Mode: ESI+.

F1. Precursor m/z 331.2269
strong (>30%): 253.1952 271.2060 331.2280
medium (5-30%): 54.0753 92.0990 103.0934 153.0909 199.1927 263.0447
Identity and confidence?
Composition C21H31O3+; not identified further. Likely class: Steroids and steroid derivatives. Estimated probability 0.99. Observed at 3.6 min.
Peak formulas, by exact mass: 153.0909 C9H13O2+; 253.1952 C19H25+ (loss of C2H6O3); 271.2060 C19H27O+ (loss of C2H4O2); 331.2280 C21H31O3+ precursor
Ranked candidates for C21H30O3 [M+H]+: CC(=O)OC1CCC2(C)C(CCC3C4=CCC(=O)C4(C)CCC32)C1: 9%; CC(=O)OC1CCC2C3C(C)CC4=C(CCC(=O)C4)C3CCC12C: 5%; CC(=O)OC1CCC2C3CC(C)C4=C(CCC(=O)C4)C3CCC12C: 5%; CC(=O)OC1CCC2C3CCC4(C3CCC12C)C1C(=O)CC(C)C14: 4%; none of these: 77%

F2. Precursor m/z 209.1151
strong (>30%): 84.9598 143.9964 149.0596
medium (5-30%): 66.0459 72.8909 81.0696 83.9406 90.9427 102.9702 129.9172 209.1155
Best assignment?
No annotation. Observed at 3.8 min.

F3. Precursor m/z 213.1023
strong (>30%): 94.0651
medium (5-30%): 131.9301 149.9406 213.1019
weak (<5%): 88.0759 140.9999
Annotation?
1,3-Diphenylurea, O=C(Nc1ccccc1)Nc1ccccc1; C13H12N2O, [M+H]+. No standard was run. Likely class: Benzene and substituted derivatives. Estimated probability 1.00. Observed at 4.6 min.
Peak formulas, by exact mass: 94.0651 C6H8N+; 213.1019 C13H13N2O+ precursor
Ranked candidates for C13H12N2O [M+H]+: 1,3-Diphenylurea, O=C(Nc1ccccc1)Nc1ccccc1: 100%; none of these: 0%

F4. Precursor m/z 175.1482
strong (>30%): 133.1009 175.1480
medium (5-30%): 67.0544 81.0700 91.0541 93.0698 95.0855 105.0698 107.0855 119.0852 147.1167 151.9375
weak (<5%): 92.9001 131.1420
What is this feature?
Composition C13H19+; not identified further. Estimated probability 1.00. Observed at 4.7 min.
Peak formulas, by exact mass: 67.0544 C5H7+; 81.0700 C6H9+ (loss of C7H10); 91.0541 C7H7+ (loss of C6H12); 93.0698 C7H9+ (loss of C6H10); 95.0855 C7H11+ (loss of C6H8); 105.0698 C8H9+ (loss of C5H10); 107.0855 C8H11+ (loss of C5H8); 119.0852 C9H11+ (loss of C4H8); 133.1009 C10H13+ (loss of C3H6); 147.1167 C11H15+ (loss of C2H4); 175.1480 C13H19+ precursor

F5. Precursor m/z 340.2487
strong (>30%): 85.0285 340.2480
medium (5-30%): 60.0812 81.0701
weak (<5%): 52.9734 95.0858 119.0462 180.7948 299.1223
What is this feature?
Composition C19H34NO4+; not identified further. Likely class: Fatty Acyls. Estimated probability 1.00. Observed at 4.8 min.
Peak formulas, by exact mass: 60.0812 C3H10N+; 81.0701 C6H9+; 85.0285 C4H5O2+; 340.2480 C19H34NO4+ precursor

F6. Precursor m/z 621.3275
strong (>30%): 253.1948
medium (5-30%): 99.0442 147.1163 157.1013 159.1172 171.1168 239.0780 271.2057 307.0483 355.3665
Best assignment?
Composition C33H49O11+; not identified further. Estimated probability 0.96. Observed at 5.3 min.
Peak formulas, by exact mass: 99.0442 C5H7O2+; 147.1163 C11H15+; 157.1013 C12H13+; 159.1172 C12H15+; 171.1168 C13H15+; 253.1948 C19H25+; 271.2057 C19H27O+

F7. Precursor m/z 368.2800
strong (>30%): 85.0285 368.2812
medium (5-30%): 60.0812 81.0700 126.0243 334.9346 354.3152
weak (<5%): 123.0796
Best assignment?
Composition C21H38NO4+; not identified further. Likely class: Fatty Acyls. Estimated probability 0.99. Observed at 5.3 min.
Peak formulas, by exact mass: 60.0812 C3H10N+; 81.0700 C6H9+; 85.0285 C4H5O2+; 123.0796 C8H11O+; 368.2812 C21H38NO4+ precursor

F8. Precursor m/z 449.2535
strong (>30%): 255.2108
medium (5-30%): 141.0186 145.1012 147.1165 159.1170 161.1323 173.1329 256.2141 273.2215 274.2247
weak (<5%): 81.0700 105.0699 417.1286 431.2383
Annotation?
Composition C25H37O7+; not identified further. Likely class: Steroids and steroid derivatives. Estimated probability 0.99. Observed at 5.4 min.
Peak formulas, by exact mass: 81.0700 C6H9+; 141.0186 C6H5O4+; 145.1012 C11H13+; 147.1165 C11H15+; 159.1170 C12H15+; 161.1323 C12H17+; 173.1329 C13H17+; 255.2108 C19H27+; 273.2215 C19H29O+
Ranked candidates for C25H38O8 [M+H-H2O]+: Androsterone glucuronide, CC12CCC3C(CCC4CC(OC5OC(C(=O)O)C(O)C(O)C5O)CCC43C)C1CCC2=O: 30%; 5alpha-dihydrotestosterone 17-O-(beta-glucuronate), CC12CCC(=O)CC1CCC1C2CCC2(C)C(OC3OC(C(=O)O)C(O)C(O)C3O)CCC12: 12%; none of these: 58%

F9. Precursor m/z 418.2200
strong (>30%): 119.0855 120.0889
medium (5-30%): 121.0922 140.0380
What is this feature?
No annotation. Observed at 5.6 min.

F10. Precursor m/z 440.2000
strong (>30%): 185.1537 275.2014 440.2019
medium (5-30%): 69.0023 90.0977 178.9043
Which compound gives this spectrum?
Not annotated. Observed at 5.6 min.

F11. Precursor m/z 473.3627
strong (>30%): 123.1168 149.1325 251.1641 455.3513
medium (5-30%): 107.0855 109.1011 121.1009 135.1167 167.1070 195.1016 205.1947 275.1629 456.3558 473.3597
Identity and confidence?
Composition C30H49O4+; not identified further. Estimated probability 1.00. Observed at 5.7 min.
Peak formulas, by exact mass: 107.0855 C8H11+; 109.1011 C8H13+; 121.1009 C9H13+; 123.1168 C9H15+; 135.1167 C10H15+; 149.1325 C11H17+; 167.1070 C10H15O2+; 195.1016 C11H15O3+; 205.1947 C15H25+; 251.1641 C15H23O3+; 455.3513 C30H47O3+ (loss of H2O); 473.3597 C30H49O4+ precursor

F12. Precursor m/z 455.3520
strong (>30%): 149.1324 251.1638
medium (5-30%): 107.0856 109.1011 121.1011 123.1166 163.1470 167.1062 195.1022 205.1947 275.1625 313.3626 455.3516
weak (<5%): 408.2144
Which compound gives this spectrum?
Composition C30H47O3+; not identified further. Estimated probability 1.00. May be an in-source fragment of F11. Observed at 5.7 min.
Peak formulas, by exact mass: 107.0856 C8H11+; 109.1011 C8H13+; 121.1011 C9H13+; 123.1166 C9H15+; 149.1324 C11H17+; 167.1062 C10H15O2+; 195.1022 C11H15O3+; 205.1947 C15H25+; 251.1638 C15H23O3+; 455.3516 C30H47O3+ precursor

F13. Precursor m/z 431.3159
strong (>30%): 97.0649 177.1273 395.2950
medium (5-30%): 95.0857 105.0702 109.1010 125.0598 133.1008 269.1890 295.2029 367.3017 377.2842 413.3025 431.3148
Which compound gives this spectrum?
Composition C27H43O4+; not identified further. Likely class: Steroids and steroid derivatives. Estimated probability 1.00. Observed at 6.2 min.
Peak formulas, by exact mass: 95.0857 C7H11+; 97.0649 C6H9O+; 105.0702 C8H9+; 109.1010 C8H13+; 125.0598 C7H9O2+; 133.1008 C10H13+; 177.1273 C12H17O+; 269.1890 C19H25O+; 377.2842 C27H37O+ (loss of 3 H2O); 395.2950 C27H39O2+ (loss of 2 H2O); 431.3148 C27H43O4+ precursor

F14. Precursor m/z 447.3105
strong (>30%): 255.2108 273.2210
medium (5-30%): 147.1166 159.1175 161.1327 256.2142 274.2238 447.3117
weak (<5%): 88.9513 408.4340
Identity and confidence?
C27H43O5+; most likely C27H42O5 as [M+H]+. No structure assigned. Likely class: Steroids and steroid derivatives. Estimated probability 0.97. Observed at 6.6 min.
Peak formulas, by exact mass: 147.1166 C11H15+; 159.1175 C12H15+; 161.1327 C12H17+; 255.2108 C19H27+; 273.2210 C19H29O+; 447.3117 C27H43O5+ precursor
Ranked candidates for C27H42O5 [M+H]+: CC1COC2(OC3CC4C5CCC6CC(O)CCC6(C)C5CCC4(C)C3C2C)C(O)C1=O: 30%; CC1C2C(CC3C4CCC5CC(O)CCC5(C)C4CCC32C)OC12CCC(C(=O)O)CO2 (in silico): 4%; none of these: 66%

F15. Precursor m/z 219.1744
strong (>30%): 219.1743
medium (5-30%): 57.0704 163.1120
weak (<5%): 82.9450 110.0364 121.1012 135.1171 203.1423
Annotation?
Composition C15H23O+; not identified further. Estimated probability 1.00. Observed at 6.6 min.
Peak formulas, by exact mass: 57.0704 C4H9+; 121.1012 C9H13+ (loss of C6H10O); 135.1171 C10H15+ (loss of C5H8O); 163.1120 C11H15O+ (loss of C4H8); 203.1423 C14H19O+ (loss of CH4); 219.1743 C15H23O+ precursor

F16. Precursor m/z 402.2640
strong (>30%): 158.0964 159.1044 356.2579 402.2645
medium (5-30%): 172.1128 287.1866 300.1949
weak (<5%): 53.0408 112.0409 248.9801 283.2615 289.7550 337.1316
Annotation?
C24H36NO4+; most likely C24H35NO4 as [M+H]+. No structure assigned. Likely class: Carboxylic acids and derivatives. Estimated probability 0.94. Observed at 6.6 min.
Peak formulas, by exact mass: 158.0964 C11H12N+; 159.1044 C11H13N+•; 172.1128 C12H14N+; 300.1949 C19H26NO2+; 356.2579 C23H34NO2+ (loss of CH2O2); 402.2645 C24H36NO4+ precursor

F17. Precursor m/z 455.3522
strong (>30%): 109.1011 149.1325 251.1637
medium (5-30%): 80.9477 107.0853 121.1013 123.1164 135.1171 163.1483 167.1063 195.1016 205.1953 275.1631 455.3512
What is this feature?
Composition C30H47O3+; not identified further. Estimated probability 1.00. Observed at 7.0 min.
Peak formulas, by exact mass: 107.0853 C8H11+; 109.1011 C8H13+; 121.1013 C9H13+; 123.1164 C9H15+; 135.1171 C10H15+; 149.1325 C11H17+; 163.1483 C12H19+; 167.1063 C10H15O2+; 195.1016 C11H15O3+; 205.1953 C15H25+; 251.1637 C15H23O3+; 275.1631 C17H23O3+; 455.3512 C30H47O3+ precursor

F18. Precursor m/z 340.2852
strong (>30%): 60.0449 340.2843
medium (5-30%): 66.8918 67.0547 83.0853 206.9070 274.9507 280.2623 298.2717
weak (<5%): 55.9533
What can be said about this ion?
Composition C20H38NO3+; not identified further. Estimated probability 0.97. Observed at 7.2 min.
Peak formulas, by exact mass: 60.0449 C2H6NO+; 67.0547 C5H7+; 83.0853 C6H11+; 340.2843 C20H38NO3+ precursor

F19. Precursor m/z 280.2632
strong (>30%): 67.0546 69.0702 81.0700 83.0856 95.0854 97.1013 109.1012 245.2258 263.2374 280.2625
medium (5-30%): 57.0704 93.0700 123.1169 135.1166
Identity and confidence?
Composition C18H34NO+; not identified further. Likely class: Fatty Acyls. Estimated probability 1.00. Observed at 7.3 min.
Peak formulas, by exact mass: 57.0704 C4H9+; 67.0546 C5H7+; 69.0702 C5H9+; 81.0700 C6H9+; 83.0856 C6H11+; 93.0700 C7H9+; 95.0854 C7H11+; 97.1013 C7H13+; 109.1012 C8H13+; 123.1169 C9H15+; 135.1166 C10H15+; 245.2258 C18H29+ (loss of H2O + NH3); 263.2374 C18H31O+ (loss of NH3); 280.2625 C18H34NO+ precursor

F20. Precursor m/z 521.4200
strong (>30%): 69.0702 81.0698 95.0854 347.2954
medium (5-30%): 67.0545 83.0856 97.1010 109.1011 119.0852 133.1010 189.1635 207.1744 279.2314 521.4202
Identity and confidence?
Composition C32H57O5+; not identified further. Estimated probability 0.93. Observed at 7.3 min.
Peak formulas, by exact mass: 67.0545 C5H7+; 69.0702 C5H9+; 81.0698 C6H9+; 83.0856 C6H11+; 95.0854 C7H11+; 97.1010 C7H13+; 109.1011 C8H13+; 119.0852 C9H11+; 133.1010 C10H13+; 189.1635 C14H21+; 207.1744 C14H23O+; 279.2314 C18H31O2+; 347.2954 C23H39O2+; 521.4202 C32H57O5+ precursor

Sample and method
Source: Homo sapiens
Instrument: Q Exactive
Clinical group: sleep deprivation
Material: blood plasma
Extract: methanol-water (4:1)
Time: Visit2
Sampling clock time: 23:15
Method: C18 positive mode Q Exactive
Project: ONR Primary - Human-Plasma
